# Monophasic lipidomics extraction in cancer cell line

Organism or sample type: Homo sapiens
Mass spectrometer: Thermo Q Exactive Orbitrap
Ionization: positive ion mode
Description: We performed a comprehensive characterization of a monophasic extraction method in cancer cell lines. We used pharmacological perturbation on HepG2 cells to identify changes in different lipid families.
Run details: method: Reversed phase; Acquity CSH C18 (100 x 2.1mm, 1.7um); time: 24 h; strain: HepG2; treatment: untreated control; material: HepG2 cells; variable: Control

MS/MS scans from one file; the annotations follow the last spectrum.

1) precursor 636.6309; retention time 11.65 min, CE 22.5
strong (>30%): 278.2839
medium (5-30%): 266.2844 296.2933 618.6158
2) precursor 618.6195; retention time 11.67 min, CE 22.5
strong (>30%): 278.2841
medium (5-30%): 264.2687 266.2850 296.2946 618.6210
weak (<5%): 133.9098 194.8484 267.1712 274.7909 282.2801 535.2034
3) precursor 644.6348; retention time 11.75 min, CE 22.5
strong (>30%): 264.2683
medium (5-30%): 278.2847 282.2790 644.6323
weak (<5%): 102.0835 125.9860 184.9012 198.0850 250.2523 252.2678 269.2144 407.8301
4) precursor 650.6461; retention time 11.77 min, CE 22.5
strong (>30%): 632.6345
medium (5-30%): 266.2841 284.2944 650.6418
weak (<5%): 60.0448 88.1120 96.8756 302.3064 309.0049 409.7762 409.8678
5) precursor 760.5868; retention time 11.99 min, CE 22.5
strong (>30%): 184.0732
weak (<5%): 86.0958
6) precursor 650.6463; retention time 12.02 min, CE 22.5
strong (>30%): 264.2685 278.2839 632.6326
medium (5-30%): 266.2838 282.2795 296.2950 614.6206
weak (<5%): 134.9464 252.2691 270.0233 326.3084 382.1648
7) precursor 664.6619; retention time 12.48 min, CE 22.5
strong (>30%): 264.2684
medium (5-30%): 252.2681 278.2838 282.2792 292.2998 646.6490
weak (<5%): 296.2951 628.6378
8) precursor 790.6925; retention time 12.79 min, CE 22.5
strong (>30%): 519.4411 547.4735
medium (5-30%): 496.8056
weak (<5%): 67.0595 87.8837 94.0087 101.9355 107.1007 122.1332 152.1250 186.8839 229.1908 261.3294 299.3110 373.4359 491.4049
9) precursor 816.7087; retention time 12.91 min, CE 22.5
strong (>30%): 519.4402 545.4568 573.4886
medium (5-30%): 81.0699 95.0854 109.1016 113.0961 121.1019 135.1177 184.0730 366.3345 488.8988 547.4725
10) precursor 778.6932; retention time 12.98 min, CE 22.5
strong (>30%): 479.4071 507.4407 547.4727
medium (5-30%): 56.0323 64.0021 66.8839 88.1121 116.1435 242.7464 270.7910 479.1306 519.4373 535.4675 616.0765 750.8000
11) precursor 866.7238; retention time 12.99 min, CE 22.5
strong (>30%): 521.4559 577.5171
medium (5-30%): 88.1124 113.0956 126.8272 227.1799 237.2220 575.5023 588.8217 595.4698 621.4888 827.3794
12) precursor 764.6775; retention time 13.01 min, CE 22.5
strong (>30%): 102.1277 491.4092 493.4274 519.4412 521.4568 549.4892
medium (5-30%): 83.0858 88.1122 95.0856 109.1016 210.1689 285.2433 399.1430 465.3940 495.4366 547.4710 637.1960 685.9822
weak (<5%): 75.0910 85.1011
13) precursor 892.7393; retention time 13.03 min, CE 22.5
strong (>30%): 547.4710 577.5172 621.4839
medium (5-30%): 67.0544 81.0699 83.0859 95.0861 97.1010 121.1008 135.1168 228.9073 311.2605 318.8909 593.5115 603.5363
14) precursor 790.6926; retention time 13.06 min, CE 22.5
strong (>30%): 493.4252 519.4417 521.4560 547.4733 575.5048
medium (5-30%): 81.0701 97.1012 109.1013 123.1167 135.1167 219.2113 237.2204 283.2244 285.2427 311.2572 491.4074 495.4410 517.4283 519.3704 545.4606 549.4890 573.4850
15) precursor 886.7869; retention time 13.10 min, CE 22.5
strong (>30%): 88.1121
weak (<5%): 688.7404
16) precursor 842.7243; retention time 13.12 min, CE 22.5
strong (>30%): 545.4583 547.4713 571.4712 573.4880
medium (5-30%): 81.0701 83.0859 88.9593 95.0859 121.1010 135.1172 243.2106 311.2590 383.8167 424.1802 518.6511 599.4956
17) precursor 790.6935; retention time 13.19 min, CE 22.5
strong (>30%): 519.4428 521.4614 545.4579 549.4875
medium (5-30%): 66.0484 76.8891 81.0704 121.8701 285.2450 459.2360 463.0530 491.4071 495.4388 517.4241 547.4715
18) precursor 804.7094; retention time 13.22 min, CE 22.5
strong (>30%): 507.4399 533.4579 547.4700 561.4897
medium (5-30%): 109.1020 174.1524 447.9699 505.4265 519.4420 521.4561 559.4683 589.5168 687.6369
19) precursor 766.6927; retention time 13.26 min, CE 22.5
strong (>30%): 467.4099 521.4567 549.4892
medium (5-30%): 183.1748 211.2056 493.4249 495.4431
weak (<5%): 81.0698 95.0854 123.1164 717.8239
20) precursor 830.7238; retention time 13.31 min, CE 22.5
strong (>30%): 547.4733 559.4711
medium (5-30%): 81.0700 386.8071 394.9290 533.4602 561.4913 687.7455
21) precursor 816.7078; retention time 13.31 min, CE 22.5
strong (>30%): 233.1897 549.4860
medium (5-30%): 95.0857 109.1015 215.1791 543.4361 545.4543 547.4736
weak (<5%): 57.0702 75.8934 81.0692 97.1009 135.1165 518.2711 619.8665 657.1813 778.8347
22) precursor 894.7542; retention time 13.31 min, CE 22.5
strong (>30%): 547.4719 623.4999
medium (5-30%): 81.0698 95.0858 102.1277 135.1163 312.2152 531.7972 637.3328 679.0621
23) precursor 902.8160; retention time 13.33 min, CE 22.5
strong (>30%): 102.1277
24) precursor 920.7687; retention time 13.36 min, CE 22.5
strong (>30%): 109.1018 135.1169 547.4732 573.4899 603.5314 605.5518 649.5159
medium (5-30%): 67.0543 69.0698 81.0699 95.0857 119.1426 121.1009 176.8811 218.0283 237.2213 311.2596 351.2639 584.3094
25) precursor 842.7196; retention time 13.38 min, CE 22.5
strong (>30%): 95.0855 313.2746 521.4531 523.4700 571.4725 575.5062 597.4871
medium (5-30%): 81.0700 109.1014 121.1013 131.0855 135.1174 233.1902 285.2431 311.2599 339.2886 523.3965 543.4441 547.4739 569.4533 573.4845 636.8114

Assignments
1 (636.6309): C41H82NO3+; most likely C41H81NO3 as [M+H]+. No structure assigned. Estimated probability 0.96.
Peaks: 266.2844 C18H36N+; 278.2839 C19H36N+; 296.2933 C19H38NO+; 618.6158 C41H80NO2+ (H2O lost)
2 (618.6195): The ion is C41H80NO2+. Class: Sphingolipids.
Peaks: 264.2687 C18H34N+; 266.2850 C18H36N+; 278.2841 C19H36N+; 282.2801 C18H36NO+; 296.2946 C19H38NO+; 618.6210 precursor
3 (644.6348): The ion is C43H82NO2+. Estimated probability 0.99.
Peaks: 252.2678 C17H34N+; 264.2683 C18H34N+; 278.2847 C19H36N+; 282.2790 C18H36NO+; 644.6323 precursor
4 (650.6461): The ion is C42H84NO3+.
Peaks: 266.2841 C18H36N+; 284.2944 C18H38NO+; 632.6345 C42H82NO2+ (H2O lost); 650.6418 precursor
5 (760.5868): PC 34:1, C42H82NO8P, [M+H]+; phosphatidylcholine by its class-specific fragments. Sum composition; the individual chains are not resolved.
Peaks: 184.0732 C5H15NO4P+
6 (650.6463): ceramide; Cer 42:1;O2; C42H83NO3; [M+H]+. Only the total of carbons and double bonds is known.
Peaks: 252.2691 C17H34N+; 264.2685 C18H34N+; 266.2838 C18H36N+; 278.2839 C19H36N+; 282.2795 C18H36NO+; 296.2950 C19H38NO+; 614.6206 C42H80NO+ (2 H2O lost); 632.6326 C42H82NO2+ (H2O lost)
7 (664.6619): Lipid: Cer 18:1;O2/25:0 (C43H85NO3, [M+H]+).
Peaks: 252.2681 C17H34N+; 264.2684 C18H34N+; 278.2838 C19H36N+; 282.2792 C18H36NO+; 292.2998 C20H38N+; 628.6378 C43H82NO+ (2 H2O lost); 646.6490 C43H84NO2+ (H2O lost)
8 (790.6925): triacylglycerol; TG 46:3; C49H88O6; [M+NH4]+. Only the total of carbons and double bonds is known.
Peaks: 519.4411 C33H59O4+; 547.4735 C35H63O4+
9 (816.7087): [M+NH4]+ of TG 48:4, C51H90O6 (rule-based lipid annotation).
Peaks: 81.0699 C6H9+; 95.0854 C7H11+; 109.1016 C8H13+; 113.0961 C7H13O+; 121.1019 C9H13+; 135.1177 C10H15+; 366.3345 C23H44NO2+; 519.4402 C33H59O4+; 545.4568 C35H61O4+; 547.4725 C35H63O4+; 573.4886 C37H65O4+
10 (778.6932): The ion is C48H92NO6+. Class: Glycerolipids.
Peaks: 479.4071 C30H55O4+; 507.4407 C32H59O4+; 547.4727 C35H63O4+
11 (866.7238): The ion is C55H96NO6+.
Peaks: 113.0956 C7H13O+; 227.1799 C17H23+; 237.2220 C16H29O+; 521.4559 C33H61O4+; 575.5023 C37H67O4+; 577.5171 C37H69O4+; 595.4698 C39H63O4+; 621.4888 C41H65O4+
12 (764.6775): The ion is C47H90NO6+. Estimated probability 1.00.
Peaks: 83.0858 C6H11+; 85.1011 C6H13+; 95.0856 C7H11+; 109.1016 C8H13+; 285.2433 C17H33O3+; 465.3940 C29H53O4+; 491.4092 C31H55O4+; 493.4274 C31H57O4+; 519.4412 C33H59O4+; 521.4568 C33H61O4+; 547.4710 C35H63O4+; 549.4892 C35H65O4+
13 (892.7393): Lipid: TG 54:8 (C57H94O6, [M+NH4]+). Sum composition; the individual chains are not resolved.
Peaks: 67.0544 C5H7+; 81.0699 C6H9+; 83.0859 C6H11+; 95.0861 C7H11+; 97.1010 C7H13+; 121.1008 C9H13+; 135.1168 C10H15+; 547.4710 C35H63O4+; 577.5172 C37H69O4+; 593.5115 C37H69O5+; 603.5363 C39H71O4+; 621.4839 C41H65O4+
14 (790.6926): Level 3: TG 46:3 | C49H88O6 | [M+NH4]+. Sum composition; the individual chains are not resolved.
Peaks: 81.0701 C6H9+; 97.1012 C7H13+; 109.1013 C8H13+; 123.1167 C9H15+; 135.1167 C10H15+; 219.2113 C16H27+; 237.2204 C16H29O+; 285.2427 C17H33O3+; 311.2572 C19H35O3+; 491.4074 C31H55O4+; 493.4252 C31H57O4+; 495.4410 C31H59O4+; 519.4417 C33H59O4+; 521.4560 C33H61O4+; 547.4733 C35H63O4+; 549.4890 C35H65O4+; 573.4850 C37H65O4+; 575.5048 C37H67O4+
15 (886.7869): The ion is C56H104NO6+. Estimated probability 0.92.
16 (842.7243): [M+NH4]+ of TG 50:5, C53H92O6 (rule-based lipid annotation).
Peaks: 81.0701 C6H9+; 83.0859 C6H11+; 95.0859 C7H11+; 121.1010 C9H13+; 135.1172 C10H15+; 243.2106 C18H27+; 311.2590 C19H35O3+; 545.4583 C35H61O4+; 547.4713 C35H63O4+; 571.4712 C37H63O4+; 573.4880 C37H65O4+
17 (790.6935): Lipid: TG 46:3 (C49H88O6, [M+NH4]+). Only the total of carbons and double bonds is known.
Peaks: 81.0704 C6H9+; 285.2450 C20H31N+•; 491.4071 C31H55O4+; 495.4388 C31H59O4+; 517.4241 C33H57O4+; 519.4428 C33H59O4+; 545.4579 C35H61O4+; 547.4715 C35H63O4+; 549.4875 C35H65O4+
18 (804.7094): triacylglycerol; TG 47:3; C50H90O6; [M+NH4]+. Sum composition; the individual chains are not resolved.
Peaks: 109.1020 C8H13+; 505.4265 C32H57O4+; 507.4399 C32H59O4+; 519.4420 C33H59O4+; 521.4561 C33H61O4+; 533.4579 C34H61O4+; 547.4700 C35H63O4+; 561.4897 C36H65O4+; 589.5168 C38H69O4+
19 (766.6927): [M+NH4]+ of TG 44:1, C47H88O6 (rule-based lipid annotation).
Peaks: 95.0854 C7H11+; 183.1748 C12H23O+; 211.2056 C14H27O+; 467.4099 C29H55O4+; 493.4249 C31H57O4+; 495.4431 C31H59O4+; 521.4567 C33H61O4+; 549.4892 C35H65O4+
20 (830.7238): C52H96NO6+; most likely C52H92O6 as [M+NH4]+. No structure assigned. Estimated probability 0.98.
Peaks: 81.0700 C6H9+; 547.4733 C35H63O4+; 559.4711 C36H63O4+
21 (816.7078): Level 3: TG 48:4 | C51H90O6 | [M+NH4]+.
Peaks: 95.0857 C7H11+; 109.1015 C8H13+; 135.1165 C10H15+; 215.1791 C16H23+; 233.1897 C16H25O+; 545.4543 C35H61O4+; 547.4736 C35H63O4+; 549.4860 C35H65O4+
22 (894.7542): The ion is C57H100NO6+. Class: Glycerolipids.
Peaks: 81.0698 C6H9+; 95.0858 C7H11+; 135.1163 C10H15+; 312.2152 C17H30NO4+; 547.4719 C35H63O4+; 623.4999 C41H67O4+
23 (902.8160): The ion is C57H108NO6+. Estimated probability 0.99.
24 (920.7687): The ion is C59H102NO6+. Estimated probability 0.98.
Peaks: 67.0543 C5H7+; 69.0698 C5H9+; 81.0699 C6H9+; 95.0857 C7H11+; 109.1018 C8H13+; 121.1009 C9H13+; 135.1169 C10H15+; 237.2213 C16H29O+; 311.2596 C19H35O3+; 547.4732 C35H63O4+; 603.5314 C39H71O4+; 605.5518 C39H73O4+; 649.5159 C43H69O4+
25 (842.7196): triacylglycerol; TG 50:5; C53H92O6; [M+NH4]+. Sum composition; the individual chains are not resolved.
Peaks: 81.0700 C6H9+; 95.0855 C7H11+; 109.1014 C8H13+; 121.1013 C9H13+; 131.0855 C10H11+; 135.1174 C10H15+; 233.1902 C16H25O+; 285.2431 C17H33O3+; 313.2746 C19H37O3+; 339.2886 C21H39O3+; 523.3965 C31H55O6+; 523.4700 C33H63O4+; 547.4739 C35H63O4+; 569.4533 C37H61O4+; 571.4725 C37H63O4+; 573.4845 C37H65O4+; 575.5062 C37H67O4+; 597.4871 C39H65O4+
